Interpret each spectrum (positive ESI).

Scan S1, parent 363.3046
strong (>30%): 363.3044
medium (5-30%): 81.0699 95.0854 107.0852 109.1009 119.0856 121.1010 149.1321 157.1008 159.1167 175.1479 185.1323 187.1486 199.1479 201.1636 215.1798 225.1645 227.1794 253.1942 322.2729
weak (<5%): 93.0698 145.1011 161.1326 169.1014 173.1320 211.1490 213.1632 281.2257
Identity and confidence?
Composition C27H39+; not identified further. This ion alone may not settle the call. Confidence 0.93. RT = 7.3 min.
Peak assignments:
- 363.3044: C27H39+ (precursor)
- 281.2257: C21H29+ (C6H10 lost)
- 253.1942: C19H25+ (C8H14 lost)
- 227.1794: C17H23+ (C10H16 lost)
- 225.1645: C17H21+ (C10H18 lost)
- 215.1798: C16H23+ (C11H16 lost)
- 213.1632: C16H21+ (C11H18 lost)
- 201.1636: C15H21+ (C12H18 lost)
- 199.1479: C15H19+ (C12H20 lost)
- 187.1486: C14H19+ (C13H20 lost)
- 185.1323: C14H17+ (C13H22 lost)
- 175.1479: C13H19+ (C14H20 lost)
- 173.1320: C13H17+ (C14H22 lost)
- 169.1014: C13H13+ (C14H26 lost)
- 161.1326: C12H17+
- 159.1167: C12H15+
- 157.1008: C12H13+
- 149.1321: C11H17+
- 145.1011: C11H13+
- 121.1010: C9H13+
- 119.0856: C9H11+
- 109.1009: C8H13+
- 107.0852: C8H11+
- 95.0854: C7H11+
- 93.0698: C7H9+
- 81.0699: C6H9+

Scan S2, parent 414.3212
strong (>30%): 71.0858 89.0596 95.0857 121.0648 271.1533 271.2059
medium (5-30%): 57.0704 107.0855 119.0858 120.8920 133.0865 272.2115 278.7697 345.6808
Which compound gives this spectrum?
Composition C23H44NO5+; not identified further. Confidence 0.95. RT = 7.0 min.
Peak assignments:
- 271.1533: C14H23O5+ (C9H21N lost)
- 121.0648: C8H9O+
- 119.0858: C9H11+
- 107.0855: C8H11+
- 95.0857: C7H11+
- 71.0858: C5H11+
- 57.0704: C4H9+
Chance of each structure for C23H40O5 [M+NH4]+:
- 0.20 nonoxynol 4, CCCCCCCCCc1ccc(OCCOCCOCCOCCO)cc1
- 0.80 not listed

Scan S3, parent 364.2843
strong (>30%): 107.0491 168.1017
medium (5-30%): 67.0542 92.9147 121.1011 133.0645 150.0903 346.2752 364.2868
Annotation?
C22H38NO3+; most likely C22H37NO3 as [M+H]+. No structure assigned. Class: Benzene and substituted derivatives. Confidence 0.99. RT = 6.3 min.
Peak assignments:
- 364.2868: C22H38NO3+ (precursor)
- 346.2752: C22H36NO2+ (H2O lost)
- 168.1017: C9H14NO2+ (C13H24O lost)
- 150.0903: C9H12NO+
- 133.0645: C9H9O+
- 121.1011: C9H13+
- 107.0491: C7H7O+
- 67.0542: C5H7+
Chance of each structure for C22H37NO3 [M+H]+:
- 0.23 CCCCCCCCCCCCC(=O)NC(CO)Cc1ccc(O)cc1 (in silico)
- 0.77 not listed

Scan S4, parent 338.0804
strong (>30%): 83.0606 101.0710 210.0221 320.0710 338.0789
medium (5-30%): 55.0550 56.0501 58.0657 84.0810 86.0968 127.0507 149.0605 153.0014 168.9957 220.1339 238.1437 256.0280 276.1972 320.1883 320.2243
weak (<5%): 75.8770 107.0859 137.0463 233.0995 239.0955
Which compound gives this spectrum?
C14H16N3O5S+; most likely C14H15N3O5S as [M+H]+. No structure assigned. Class: Benzothiazines. Confidence 0.97. RT = 3.1 min.
Peak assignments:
- 338.0789: C14H16N3O5S+ (precursor)
- 320.0710: C14H14N3O4S+ (H2O lost)
- 256.0280: C10H10NO5S+ (C4H6N2 lost)
- 210.0221: C9H8NO3S+ (C5H8N2O2 lost)
- 168.9957: C7H5O3S+ (C7H11N3O2 lost)
- 153.0014: C7H5O2S+ (C7H11N3O3 lost)
- 149.0605: C9H9O2+ (C5H7N3O3S lost)
- 127.0507: C5H7N2O2+
- 107.0859: C8H11+
- 101.0710: C4H9N2O+
- 84.0810: C5H10N+
- 83.0606: C4H7N2+
- 58.0657: C3H8N+
- 56.0501: C3H6N+
- 55.0550: C4H7+

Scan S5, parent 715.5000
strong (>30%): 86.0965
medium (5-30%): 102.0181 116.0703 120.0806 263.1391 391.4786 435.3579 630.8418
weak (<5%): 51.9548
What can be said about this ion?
C40H67N4O7+; most likely C40H66N4O7 as [M+H]+. No structure assigned. Class: Polypeptides. Confidence 0.93. RT = 7.9 min.
Peak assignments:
- 435.3579: C26H47N2O3+
- 263.1391: C14H19N2O3+
- 120.0806: C8H10N+
- 116.0703: C5H10NO2+
- 102.0181: C3H4NO3+
- 86.0965: C5H12N+

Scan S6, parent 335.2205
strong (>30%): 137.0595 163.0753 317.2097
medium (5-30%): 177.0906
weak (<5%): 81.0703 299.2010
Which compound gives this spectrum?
Composition C20H31O4+; not identified further. Confidence 0.96. RT = 4.5 min.
Peak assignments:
- 317.2097: C20H29O3+ (H2O lost)
- 299.2010: C20H27O2+ (2 H2O lost)
- 177.0906: C11H13O2+ (C9H18O2 lost)
- 163.0753: C10H11O2+ (C10H20O2 lost)
- 137.0595: C8H9O2+ (C12H22O2 lost)
- 81.0703: C6H9+

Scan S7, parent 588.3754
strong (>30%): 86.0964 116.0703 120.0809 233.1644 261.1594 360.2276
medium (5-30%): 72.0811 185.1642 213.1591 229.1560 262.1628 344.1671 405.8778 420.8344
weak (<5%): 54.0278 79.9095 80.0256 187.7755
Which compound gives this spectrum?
C31H50N5O6+; most likely C31H49N5O6 as [M+H]+. No structure assigned. Confidence 0.98. RT = 3.7 min.
Peak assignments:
- 360.2276: C20H30N3O3+
- 261.1594: C15H21N2O2+
- 233.1644: C14H21N2O+
- 213.1591: C11H21N2O2+
- 185.1642: C10H21N2O+
- 120.0809: C8H10N+
- 116.0703: C5H10NO2+
- 86.0964: C5H12N+
- 72.0811: C4H10N+

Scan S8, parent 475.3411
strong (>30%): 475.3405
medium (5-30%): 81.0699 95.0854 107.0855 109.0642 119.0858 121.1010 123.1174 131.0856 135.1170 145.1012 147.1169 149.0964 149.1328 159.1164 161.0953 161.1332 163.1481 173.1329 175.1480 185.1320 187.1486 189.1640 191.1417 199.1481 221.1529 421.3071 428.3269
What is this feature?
Composition C29H47O5+; not identified further. Confidence 0.90. RT = 5.0 min.
Peak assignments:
- 475.3405: C29H47O5+ (precursor)
- 428.3269: C28H44O3+•
- 221.1529: C14H21O2+
- 199.1481: C15H19+
- 189.1640: C14H21+
- 187.1486: C14H19+
- 185.1320: C14H17+
- 175.1480: C13H19+
- 173.1329: C13H17+
- 163.1481: C12H19+
- 161.1332: C12H17+
- 161.0953: C11H13O+
- 159.1164: C12H15+
- 149.1328: C11H17+
- 149.0964: C10H13O+
- 147.1169: C11H15+
- 145.1012: C11H13+
- 135.1170: C10H15+
- 131.0856: C10H11+
- 123.1174: C9H15+
- 121.1010: C9H13+
- 119.0858: C9H11+
- 109.0642: C7H9O+
- 107.0855: C8H11+
- 95.0854: C7H11+
- 81.0699: C6H9+
Chance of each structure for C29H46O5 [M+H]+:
- 0.07 16-Desacetylfusidic acid, CC(C)=CCCC(C(=O)O)=C1C(O)CC2(C)C1CC(O)C1C3(C)CCC(O)C(C)C3CCC12C
- 0.05 CC12CCC3(CCC4(C)C(=CCC5C6(C)CC(O)C(O)C(C)(CO)C6CCC54C)C3OC1O)C2
- 0.88 not listed

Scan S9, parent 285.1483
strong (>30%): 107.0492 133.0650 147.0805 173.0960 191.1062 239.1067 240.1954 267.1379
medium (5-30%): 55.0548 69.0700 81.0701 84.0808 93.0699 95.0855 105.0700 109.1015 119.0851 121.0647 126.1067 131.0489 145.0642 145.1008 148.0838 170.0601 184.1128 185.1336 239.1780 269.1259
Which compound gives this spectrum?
Composition C18H21O3+; not identified further. Confidence 1.00. RT = 3.2 min.
Peak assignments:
- 267.1379: C18H19O2+ (H2O lost)
- 239.1067: C16H15O2+ (C2H6O lost)
- 191.1062: C12H15O2+ (C6H6O lost)
- 173.0960: C12H13O+ (C6H8O2 lost)
- 147.0805: C10H11O+ (C8H10O2 lost)
- 145.1008: C11H13+ (C7H8O3 lost)
- 145.0642: C10H9O+ (C8H12O2 lost)
- 133.0650: C9H9O+ (C9H12O2 lost)
- 131.0489: C9H7O+ (C9H14O2 lost)
- 121.0647: C8H9O+ (C10H12O2 lost)
- 119.0851: C9H11+ (C9H10O3 lost)
- 109.1015: C8H13+ (C10H8O3 lost)
- 107.0492: C7H7O+ (C11H14O2 lost)
- 105.0700: C8H9+ (C10H12O3 lost)
- 95.0855: C7H11+ (C11H10O3 lost)
- 93.0699: C7H9+ (C11H12O3 lost)
- 81.0701: C6H9+
- 69.0700: C5H9+
- 55.0548: C4H7+

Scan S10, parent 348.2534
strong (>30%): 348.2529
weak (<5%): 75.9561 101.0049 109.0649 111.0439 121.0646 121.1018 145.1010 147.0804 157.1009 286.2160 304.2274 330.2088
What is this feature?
Composition C21H34NO3+; not identified further. Class: Steroids and steroid derivatives. Confidence 0.94. RT = 4.3 min.
Peak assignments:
- 348.2529: C21H34NO3+ (precursor)
- 304.2274: C19H30NO2+ (C2H4O lost)
- 286.2160: C19H28NO+ (C2H6O2 lost)
- 157.1009: C12H13+ (C9H21NO3 lost)
- 147.0804: C10H11O+
- 145.1010: C11H13+
- 121.1018: C9H13+
- 121.0646: C8H9O+
- 111.0439: C6H7O2+
- 109.0649: C7H9O+

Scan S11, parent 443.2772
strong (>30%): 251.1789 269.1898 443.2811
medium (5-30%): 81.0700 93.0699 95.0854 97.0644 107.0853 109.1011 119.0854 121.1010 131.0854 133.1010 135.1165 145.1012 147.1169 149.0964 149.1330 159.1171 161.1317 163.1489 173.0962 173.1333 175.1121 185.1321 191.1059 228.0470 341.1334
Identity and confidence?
Composition C27H39O5+; not identified further. Confidence 0.92. RT = 5.0 min.
Peak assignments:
- 443.2811: C27H39O5+ (precursor)
- 269.1898: C19H25O+ (C8H14O4 lost)
- 251.1789: C19H23+ (C8H16O5 lost)
- 191.1059: C12H15O2+
- 185.1321: C14H17+
- 175.1121: C12H15O+
- 173.1333: C13H17+
- 173.0962: C12H13O+
- 163.1489: C12H19+
- 161.1317: C12H17+
- 159.1171: C12H15+
- 149.1330: C11H17+
- 149.0964: C10H13O+
- 147.1169: C11H15+
- 145.1012: C11H13+
- 135.1165: C10H15+
- 133.1010: C10H13+
- 131.0854: C10H11+
- 121.1010: C9H13+
- 119.0854: C9H11+
- 109.1011: C8H13+
- 107.0853: C8H11+
- 97.0644: C6H9O+
- 95.0854: C7H11+
- 93.0699: C7H9+
- 81.0700: C6H9+

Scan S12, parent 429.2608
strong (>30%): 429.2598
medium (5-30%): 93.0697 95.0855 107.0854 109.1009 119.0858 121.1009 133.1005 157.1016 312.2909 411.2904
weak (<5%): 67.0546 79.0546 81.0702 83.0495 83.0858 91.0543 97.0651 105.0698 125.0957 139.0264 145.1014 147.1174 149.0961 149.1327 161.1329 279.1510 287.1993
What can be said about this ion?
Ion formula probably C24H38NaO5+. Confidence 0.77. RT = 4.9 min.
Peak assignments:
- 429.2598: C24H38NaO5+ (precursor)
- 287.1993: C19H27O2+ (C5H11NaO3 lost)
- 161.1329: C12H17+
- 157.1016: C12H13+
- 149.1327: C11H17+
- 149.0961: C10H13O+
- 147.1174: C11H15+
- 145.1014: C11H13+
- 133.1005: C10H13+
- 125.0957: C8H13O+
- 121.1009: C9H13+
- 119.0858: C9H11+
- 109.1009: C8H13+
- 107.0854: C8H11+
- 105.0698: C8H9+
- 97.0651: C6H9O+
- 95.0855: C7H11+
- 93.0697: C7H9+
- 91.0543: C7H7+
- 83.0858: C6H11+
- 83.0495: C5H7O+
- 81.0702: C6H9+
- 79.0546: C6H7+
- 67.0546: C5H7+

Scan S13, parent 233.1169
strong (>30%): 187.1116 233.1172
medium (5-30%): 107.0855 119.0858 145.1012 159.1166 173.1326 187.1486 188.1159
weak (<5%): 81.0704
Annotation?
C14H17O3+; most likely C14H16O3 as [M+H]+. No structure assigned. Confidence 0.72. RT = 4.9 min.
Peak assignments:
- 233.1172: C14H17O3+ (precursor)
- 187.1116: C13H15O+ (CH2O2 lost)
- 159.1166: C12H15+ (C2H2O3 lost)
- 145.1012: C11H13+ (C3H4O3 lost)
- 119.0858: C9H11+ (C5H6O3 lost)
- 107.0855: C8H11+ (C6H6O3 lost)
- 81.0704: C6H9+ (C8H8O3 lost)

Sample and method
Organism: Mus musculus
Acquired on: Q Exactive
Latitude and longitude as deposited: 42.06 N, 87.67 W
Extract: methanol-water (1:1)
Strain: C57BL/6N
Material: stool
Treatment: MV
Sleep: ad libitum
Method: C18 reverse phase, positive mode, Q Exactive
Time: surgery
Project: ONR Primary - Stool
Tags: sleep, GNPS, ONR, Stool, Metabolomics
Accession: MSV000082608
